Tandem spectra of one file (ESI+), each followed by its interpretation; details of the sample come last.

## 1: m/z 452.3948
83.0883 <1.5> / 85.1016 <2.2> / 89.0596 <27.1> / 98.9838 <9.5> / 99.1172 <3.1> / 116.9955 <1.8> / 133.0882 <23.7> / 141.1618 <1.7> / 151.0979 <4.0> / 177.1137 <6.7> / 195.1204 <2.5> / 197.2213 <1.5> / 221.1424 <3.6> / 239.1501 <21.2> / 241.0950 <1.8> / 265.1636 <1.6> / 347.3107 <4.0> / 349.1820 <1.7> / 435.3681 <100.0> (C24H51O6+ (NH3 lost)) / 436.3701 <28.1> / 437.3718 <6.5> / 452.4009 <11.6>
Identity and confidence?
Composition C24H54NO6+; not identified further. Likely class: Organooxygen compounds. Confidence 0.99. Retention time: 438 s.

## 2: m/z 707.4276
113.9613 <3.3> / 140.1439 <3.8> / 149.0144 <3.4> / 187.1425 <3.1> / 297.1247 <3.2> / 345.1725 <4.4> / 365.2089 <100.0> / 366.2073 <14.0> / 367.2213 <6.5> / 368.1297 <2.9> / 383.2191 <24.9> / 384.2356 <6.7> / 395.6784 <3.1> / 401.1857 <3.2> / 406.2381 <5.8> / 433.2654 <3.3> / 437.2435 <4.7> (C29H34NaO2+) / 447.8871 <3.0> / 492.2406 <3.7> / 663.9907 <3.2> / 697.0998 <3.8> / 707.4237 <15.7> (C44H60NaO6+ (precursor))
What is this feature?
Composition C44H60NaO6+; not identified further. Another ion of the same compound would help confirm this. Confidence 0.90. Retention time: 298 s.

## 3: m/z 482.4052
87.0430 <3.5> / 89.0601 <48.1> / 97.1007 <6.0> (C7H13+) / 127.1476 <3.7> / 133.0876 <22.8> / 134.0928 <3.2> / 141.1698 <3.1> / 151.1075 <3.6> / 165.0858 <4.8> / 177.1124 <26.9> / 221.1403 <5.9> / 225.0438 <3.7> / 225.1780 <3.0> / 227.2411 <4.0> / 271.2627 <5.7> / 283.1777 <28.1> / 315.2869 <13.1> / 377.3217 <3.9> / 465.3801 <100.0> (C25H53O7+ (NH3 lost)) / 466.3836 <17.0> / 467.3794 <3.2> / 482.4076 <30.6> (C25H56NO7+ (precursor))
Annotation?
Composition C25H56NO7+; not identified further. Likely class: Organooxygen compounds. Confidence 0.94. Retention time: 418 s.

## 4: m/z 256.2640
83.0857 <6.5> (C6H11+) / 95.0857 <6.0> (C7H11+) / 109.1008 <7.7> (C8H13+) / 171.1192 <5.0> / 173.1358 <5.3> / 195.0993 <6.7> / 256.2627 <100.0> (C16H34NO+ (precursor))
Best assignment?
Composition C16H34NO+; not identified further. Confidence 0.91. Retention time: 469 s.

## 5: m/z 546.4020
85.1016 <6.9> (C6H13+) / 87.0447 <10.1> (C4H7O2+) / 89.0589 <17.6> / 121.0664 <11.2> / 133.0869 <20.8> / 147.0803 <5.1> (C10H11O+) / 165.0939 <10.9> / 177.1147 <14.7> / 209.1187 <5.7> / 221.1392 <6.2> / 231.2117 <6.5> (C17H27+) / 247.2062 <20.2> (C17H27O+) / 291.2330 <18.1> (C19H31O2+) / 403.2341 <12.2> (C20H35O8+) / 404.2302 <4.2> / 411.2730 <6.0> / 471.2954 <18.9> / 529.3732 <92.4> (C29H53O8+ (NH3 lost)) / 530.3766 <18.2> / 531.3831 <4.5> / 543.3864 <8.2> / 546.3996 <100.0>
Annotation?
C29H56NO8+; most likely C29H52O8 as [M+NH4]+. No structure assigned. Confidence 0.91. Retention time: 384 s.
Possible structures for C29H52O8 [M+NH4]+ (probability): CCCCCCC(C)(C)c1ccc(OCCOCCOCCOCCOCCOCCOCCO)cc1: 30%; CCCCCCCCCc1ccc(OCCOCCOCCOCCOCCOCCOCCO)cc1: 15%; CCC(C)CCC(CC)c1ccc(OCCOCCOCCOCCOCCOCCOCCO)cc1: 5%; CC(C)CCCCCCc1ccc(OCCOCCOCCOCCOCCOCCOCCO)cc1: 4%; not listed: 46%

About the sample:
Species: Homo sapiens
Mass spectrometer: maXis impact HD
Preparation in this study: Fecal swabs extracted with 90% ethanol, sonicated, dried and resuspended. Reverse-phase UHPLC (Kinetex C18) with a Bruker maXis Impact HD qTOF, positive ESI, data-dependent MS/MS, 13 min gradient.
Material: stool (fecal swab)
Method: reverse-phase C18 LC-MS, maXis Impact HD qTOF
Extract: 90% ethanol-water
Dataset: American Gut Phase 1 - Metabolomics
Accession: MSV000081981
